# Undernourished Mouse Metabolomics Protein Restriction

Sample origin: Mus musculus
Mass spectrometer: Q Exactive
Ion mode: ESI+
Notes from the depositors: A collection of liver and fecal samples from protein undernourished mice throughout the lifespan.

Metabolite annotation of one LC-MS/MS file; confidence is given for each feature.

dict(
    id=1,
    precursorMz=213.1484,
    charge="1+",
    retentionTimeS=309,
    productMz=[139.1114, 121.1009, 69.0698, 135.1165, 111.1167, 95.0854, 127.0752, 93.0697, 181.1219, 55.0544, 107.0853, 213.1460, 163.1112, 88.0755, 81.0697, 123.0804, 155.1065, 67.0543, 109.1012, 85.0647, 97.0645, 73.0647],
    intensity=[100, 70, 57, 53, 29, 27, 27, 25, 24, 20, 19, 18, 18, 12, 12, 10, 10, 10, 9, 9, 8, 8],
    ion=["C9H15O+ loss of C3H6O2", "C9H13+ loss of C3H8O3", "C5H9+", "C10H15+ loss of C2H6O3", "C8H15+", "C7H11+", "C7H11O2+ loss of C5H10O", "C7H9+", "C11H17O2+ loss of CH4O", "C4H7+", "C8H11+", "C12H21O3+ precursor", "C11H15O+ loss of CH6O2", "", "C6H9+", "C8H11O+ loss of C4H10O2", "C9H15O2+ loss of C3H6O", "C5H7+", "C8H13+", "C5H9O+", "C6H9O+", "C4H9O+"]
)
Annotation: Ion formula C12H21O3+; adduct and structure open.

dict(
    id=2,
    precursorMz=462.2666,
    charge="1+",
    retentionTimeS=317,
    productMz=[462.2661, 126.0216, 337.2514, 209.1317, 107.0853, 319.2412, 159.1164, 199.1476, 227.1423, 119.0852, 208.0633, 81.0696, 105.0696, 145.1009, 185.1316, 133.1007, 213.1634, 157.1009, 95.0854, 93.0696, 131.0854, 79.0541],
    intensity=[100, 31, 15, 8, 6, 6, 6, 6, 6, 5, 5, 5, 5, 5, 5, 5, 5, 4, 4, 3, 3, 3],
    ion=["C26H40NO4S+ precursor", "C2H8NO3S+", "C24H33O+", "C16H17+", "C8H11+", "C24H31+", "C12H15+", "C15H19+", "", "C9H11+", "C7H14NO4S+", "C6H9+", "C8H9+", "C11H13+", "C14H17+", "C10H13+", "C16H21+", "C12H13+", "C7H11+", "C7H9+", "C10H11+", "C6H7+"]
)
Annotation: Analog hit: Taurocholic acid | CC(CCC(O)=NCCS(=O)(=O)O)C1CCC2C3C(O)CC4CC(O)CCC4(C)C3CC(O)C12C | [M+H-2H2O]+ | delta -18.0106 | -H2O. Ion formula C26H40NO4S+. Treat the relationship as a lead only.

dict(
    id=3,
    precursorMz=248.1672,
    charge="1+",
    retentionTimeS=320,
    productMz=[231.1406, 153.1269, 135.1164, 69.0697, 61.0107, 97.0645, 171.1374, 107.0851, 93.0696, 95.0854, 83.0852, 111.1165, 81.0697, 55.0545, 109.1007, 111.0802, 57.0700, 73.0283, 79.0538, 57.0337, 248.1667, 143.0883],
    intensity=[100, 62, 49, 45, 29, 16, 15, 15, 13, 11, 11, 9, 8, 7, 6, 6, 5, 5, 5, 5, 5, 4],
    ion=["C12H23O2S+ loss of NH3", "C10H17O+ loss of C2H9NOS", "C10H15+", "C5H9+", "C2H5S+", "C6H9O+", "C10H19O2+ loss of C2H7NS", "C8H11+", "C7H9+", "C7H11+", "C6H11+", "C8H15+", "C6H9+", "C4H7+", "C8H13+", "C7H11O+", "C4H9+", "C3H5O2+", "C6H7+", "C3H5O+", "C12H26NO2S+ precursor", "C8H15S+"]
)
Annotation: Ion formula C12H26NO2S+; adduct and structure open.
